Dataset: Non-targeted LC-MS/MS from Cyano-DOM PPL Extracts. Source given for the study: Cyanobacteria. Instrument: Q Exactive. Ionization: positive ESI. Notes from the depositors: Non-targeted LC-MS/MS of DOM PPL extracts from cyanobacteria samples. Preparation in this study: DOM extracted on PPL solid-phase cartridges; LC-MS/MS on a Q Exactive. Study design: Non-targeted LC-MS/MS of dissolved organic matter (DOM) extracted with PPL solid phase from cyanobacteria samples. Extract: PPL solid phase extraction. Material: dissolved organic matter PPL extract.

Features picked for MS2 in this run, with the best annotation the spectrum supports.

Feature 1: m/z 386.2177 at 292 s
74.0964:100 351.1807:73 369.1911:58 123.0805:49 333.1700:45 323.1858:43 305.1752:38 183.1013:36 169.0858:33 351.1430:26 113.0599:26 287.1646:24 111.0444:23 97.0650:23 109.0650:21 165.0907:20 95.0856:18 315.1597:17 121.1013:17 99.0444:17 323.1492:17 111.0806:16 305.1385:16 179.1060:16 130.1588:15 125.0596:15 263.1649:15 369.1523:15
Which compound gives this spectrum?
Composition C19H32NO7+; not identified further. Confidence 0.97.
Peaks: 369.1911 = C19H29O7+ (loss of NH3); 351.1807 = C19H27O6+ (loss of H2O + NH3); 333.1700 = C19H25O5+ (loss of 2 H2O + NH3); 323.1858 = C18H27O5+ (loss of CH5NO2); 323.1492 = C17H23O6+ (loss of C2H9NO); 315.1597 = C19H23O4+ (loss of H9NO3); 305.1752 = C18H25O4+ (loss of CH7NO3); 305.1385 = C17H21O5+ (loss of C2H11NO2); 287.1646 = C18H23O3+ (loss of CH9NO4); 263.1649 = C16H23O3+; 183.1013 = C10H15O3+; 179.1060 = C11H15O2+; 169.0858 = C9H13O3+; 165.0907 = C10H13O2+; 125.0596 = C7H9O2+; 123.0805 = C8H11O+; 121.1013 = C9H13+; 113.0599 = C6H9O2+; 111.0806 = C7H11O+; 111.0444 = C6H7O2+; 109.0650 = C7H9O+; 99.0444 = C5H7O2+; 97.0650 = C6H9O+; 95.0856 = C7H11+

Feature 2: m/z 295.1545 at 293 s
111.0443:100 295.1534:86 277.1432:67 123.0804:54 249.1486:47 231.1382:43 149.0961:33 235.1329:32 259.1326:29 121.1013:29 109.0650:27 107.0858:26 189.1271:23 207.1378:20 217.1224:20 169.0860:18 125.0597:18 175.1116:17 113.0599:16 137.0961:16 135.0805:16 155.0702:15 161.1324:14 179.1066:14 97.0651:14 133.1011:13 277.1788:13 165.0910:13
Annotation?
Best ion formula, uncertain: C16H23O5+. Confidence 0.89.
Peaks: 295.1534 = precursor; 277.1432 = C16H21O4+ (loss of H2O); 259.1326 = C16H19O3+ (loss of 2 H2O); 249.1486 = C15H21O3+ (loss of CH2O2); 235.1329 = C14H19O3+ (loss of C2H4O2); 231.1382 = C15H19O2+ (loss of CH2O2 + H2O); 217.1224 = C14H17O2+ (loss of C2H6O3); 207.1378 = C13H19O2+ (loss of C3H4O3); 189.1271 = C13H17O+; 179.1066 = C11H15O2+; 175.1116 = C12H15O+; 169.0860 = C9H13O3+; 165.0910 = C10H13O2+; 161.1324 = C12H17+; 155.0702 = C8H11O3+; 149.0961 = C10H13O+; 137.0961 = C9H13O+; 135.0805 = C9H11O+; 133.1011 = C10H13+; 125.0597 = C7H9O2+; 123.0804 = C8H11O+; 121.1013 = C9H13+; 113.0599 = C6H9O2+; 111.0443 = C6H7O2+; 109.0650 = C7H9O+; 107.0858 = C8H11+; 97.0651 = C6H9O+

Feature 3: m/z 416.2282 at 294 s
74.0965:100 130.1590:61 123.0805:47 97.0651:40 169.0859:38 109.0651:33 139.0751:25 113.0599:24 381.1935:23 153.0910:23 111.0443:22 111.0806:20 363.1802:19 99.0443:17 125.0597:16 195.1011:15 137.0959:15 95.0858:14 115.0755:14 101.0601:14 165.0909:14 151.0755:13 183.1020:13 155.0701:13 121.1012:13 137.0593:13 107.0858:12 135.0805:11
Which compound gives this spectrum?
Composition C20H34NO8+; not identified further. Another ion of the same compound would help confirm this. Confidence 0.91.
Peaks: 363.1802 = C20H27O6+ (loss of 2 H2O + NH3); 195.1011 = C11H15O3+; 183.1020 = C10H15O3+; 169.0859 = C9H13O3+; 165.0909 = C10H13O2+; 155.0701 = C8H11O3+; 153.0910 = C9H13O2+; 151.0755 = C9H11O2+; 139.0751 = C8H11O2+; 137.0959 = C9H13O+; 137.0593 = C8H9O2+; 135.0805 = C9H11O+; 130.1590 = C8H20N+; 125.0597 = C7H9O2+; 123.0805 = C8H11O+; 121.1012 = C9H13+; 115.0755 = C6H11O2+; 113.0599 = C6H9O2+; 111.0806 = C7H11O+; 111.0443 = C6H7O2+; 109.0651 = C7H9O+; 107.0858 = C8H11+; 101.0601 = C5H9O2+; 99.0443 = C5H7O2+; 97.0651 = C6H9O+; 95.0858 = C7H11+; 74.0965 = C4H12N+

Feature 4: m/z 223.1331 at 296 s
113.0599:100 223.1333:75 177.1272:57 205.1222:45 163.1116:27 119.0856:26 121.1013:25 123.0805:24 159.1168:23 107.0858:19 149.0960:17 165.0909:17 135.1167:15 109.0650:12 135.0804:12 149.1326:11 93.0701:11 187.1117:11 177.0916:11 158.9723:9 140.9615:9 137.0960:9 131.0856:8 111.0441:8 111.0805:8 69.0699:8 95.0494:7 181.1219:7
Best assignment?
Composition C13H19O3+; not identified further. Confidence 1.00.
Peaks: 223.1333 = precursor; 205.1222 = C13H17O2+ (loss of H2O); 187.1117 = C13H15O+ (loss of 2 H2O); 181.1219 = C11H17O2+ (loss of C2H2O); 177.1272 = C12H17O+ (loss of CH2O2); 177.0916 = C11H13O2+ (loss of C2H6O); 165.0909 = C10H13O2+ (loss of C3H6O); 163.1116 = C11H15O+ (loss of C2H4O2); 159.1168 = C12H15+ (loss of CH2O2 + H2O); 149.1326 = C11H17+ (loss of C2H2O3); 149.0960 = C10H13O+ (loss of C3H6O2); 137.0960 = C9H13O+ (loss of C4H6O2); 135.1167 = C10H15+ (loss of C3H4O3); 135.0804 = C9H11O+ (loss of C4H8O2); 131.0856 = C10H11+ (loss of C3H8O3); 123.0805 = C8H11O+; 121.1013 = C9H13+; 119.0856 = C9H11+; 113.0599 = C6H9O2+; 111.0805 = C7H11O+; 111.0441 = C6H7O2+; 109.0650 = C7H9O+; 107.0858 = C8H11+; 95.0494 = C6H7O+; 93.0701 = C7H9+; 69.0699 = C5H9+

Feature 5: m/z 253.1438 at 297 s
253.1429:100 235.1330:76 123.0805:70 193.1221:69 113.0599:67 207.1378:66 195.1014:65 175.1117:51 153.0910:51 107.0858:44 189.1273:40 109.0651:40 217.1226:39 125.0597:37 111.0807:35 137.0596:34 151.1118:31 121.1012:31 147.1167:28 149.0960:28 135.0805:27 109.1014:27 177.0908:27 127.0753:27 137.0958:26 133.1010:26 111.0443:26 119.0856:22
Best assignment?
Composition C14H21O4+; not identified further. Confidence 1.00.
Peaks: 253.1429 = precursor; 235.1330 = C14H19O3+ (loss of H2O); 217.1226 = C14H17O2+ (loss of 2 H2O); 207.1378 = C13H19O2+ (loss of CH2O2); 195.1014 = C11H15O3+ (loss of C3H6O); 193.1221 = C12H17O2+ (loss of C2H4O2); 189.1273 = C13H17O+ (loss of CH2O2 + H2O); 177.0908 = C11H13O2+ (loss of C3H8O2); 175.1117 = C12H15O+ (loss of C2H6O3); 153.0910 = C9H13O2+; 151.1118 = C10H15O+; 149.0960 = C10H13O+; 147.1167 = C11H15+; 137.0958 = C9H13O+; 137.0596 = C8H9O2+; 135.0805 = C9H11O+; 133.1010 = C10H13+; 127.0753 = C7H11O2+; 125.0597 = C7H9O2+; 123.0805 = C8H11O+; 121.1012 = C9H13+; 119.0856 = C9H11+; 113.0599 = C6H9O2+; 111.0807 = C7H11O+; 111.0443 = C6H7O2+; 109.1014 = C8H13+; 109.0651 = C7H9O+; 107.0858 = C8H11+

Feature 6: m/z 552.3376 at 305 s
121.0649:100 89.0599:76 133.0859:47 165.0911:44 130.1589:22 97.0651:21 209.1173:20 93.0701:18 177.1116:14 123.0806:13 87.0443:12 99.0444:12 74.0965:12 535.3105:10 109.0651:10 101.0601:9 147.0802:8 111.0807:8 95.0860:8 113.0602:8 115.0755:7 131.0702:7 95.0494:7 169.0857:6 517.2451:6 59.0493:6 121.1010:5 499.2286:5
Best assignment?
Composition C26H50NO11+; not identified further. Likely class: Phenol ethers. Confidence 1.00.
Peaks: 535.3105 = C26H47O11+ (loss of NH3); 209.1173 = C12H17O3+; 177.1116 = C8H17O4+; 169.0857 = C9H13O3+; 165.0911 = C10H13O2+; 147.0802 = C10H11O+; 133.0859 = C6H13O3+; 131.0702 = C6H11O3+; 123.0806 = C8H11O+; 121.1010 = C9H13+; 121.0649 = C8H9O+; 115.0755 = C6H11O2+; 113.0602 = C6H9O2+; 111.0807 = C7H11O+; 109.0651 = C7H9O+; 101.0601 = C5H9O2+; 99.0444 = C5H7O2+; 97.0651 = C6H9O+; 95.0860 = C7H11+; 95.0494 = C6H7O+; 93.0701 = C7H9+; 89.0599 = C4H9O2+; 87.0443 = C4H7O2+; 59.0493 = C3H7O+

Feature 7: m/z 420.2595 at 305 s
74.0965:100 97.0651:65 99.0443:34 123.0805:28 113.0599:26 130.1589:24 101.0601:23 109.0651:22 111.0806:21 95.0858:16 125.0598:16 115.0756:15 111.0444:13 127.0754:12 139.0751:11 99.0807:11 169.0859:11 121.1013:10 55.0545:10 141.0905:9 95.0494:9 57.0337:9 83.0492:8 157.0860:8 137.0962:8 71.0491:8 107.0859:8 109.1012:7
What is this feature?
Composition C20H38NO8+; not identified further. Confidence 0.93.
Peaks: 169.0859 = C9H13O3+; 157.0860 = C8H13O3+; 141.0905 = C8H13O2+; 139.0751 = C8H11O2+; 137.0962 = C9H13O+; 127.0754 = C7H11O2+; 125.0598 = C7H9O2+; 123.0805 = C8H11O+; 121.1013 = C9H13+; 115.0756 = C6H11O2+; 113.0599 = C6H9O2+; 111.0806 = C7H11O+; 111.0444 = C6H7O2+; 109.1012 = C8H13+; 109.0651 = C7H9O+; 107.0859 = C8H11+; 101.0601 = C5H9O2+; 99.0807 = C6H11O+; 99.0443 = C5H7O2+; 97.0651 = C6H9O+; 95.0858 = C7H11+; 95.0494 = C6H7O+; 83.0492 = C5H7O+; 71.0491 = C4H7O+; 57.0337 = C3H5O+; 55.0545 = C4H7+

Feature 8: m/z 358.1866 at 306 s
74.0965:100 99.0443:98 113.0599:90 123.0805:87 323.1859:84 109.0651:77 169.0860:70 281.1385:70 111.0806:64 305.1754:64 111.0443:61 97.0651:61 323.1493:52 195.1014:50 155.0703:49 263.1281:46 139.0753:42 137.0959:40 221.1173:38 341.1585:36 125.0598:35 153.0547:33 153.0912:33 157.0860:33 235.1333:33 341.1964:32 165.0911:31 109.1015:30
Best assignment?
Composition C17H28NO7+; not identified further. Confidence 0.95.
Peaks: 341.1585 = C17H25O7+ (loss of NH3); 323.1493 = C17H23O6+ (loss of H2O + NH3); 281.1385 = C15H21O5+ (loss of C2H7NO2); 263.1281 = C15H19O4+ (loss of C2H9NO3); 235.1333 = C14H19O3+; 221.1173 = C13H17O3+; 195.1014 = C11H15O3+; 169.0860 = C9H13O3+; 165.0911 = C10H13O2+; 157.0860 = C8H13O3+; 155.0703 = C8H11O3+; 153.0912 = C9H13O2+; 153.0547 = C8H9O3+; 139.0753 = C8H11O2+; 137.0959 = C9H13O+; 125.0598 = C7H9O2+; 123.0805 = C8H11O+; 113.0599 = C6H9O2+; 111.0806 = C7H11O+; 111.0443 = C6H7O2+; 109.1015 = C8H13+; 109.0651 = C7H9O+; 99.0443 = C5H7O2+; 97.0651 = C6H9O+
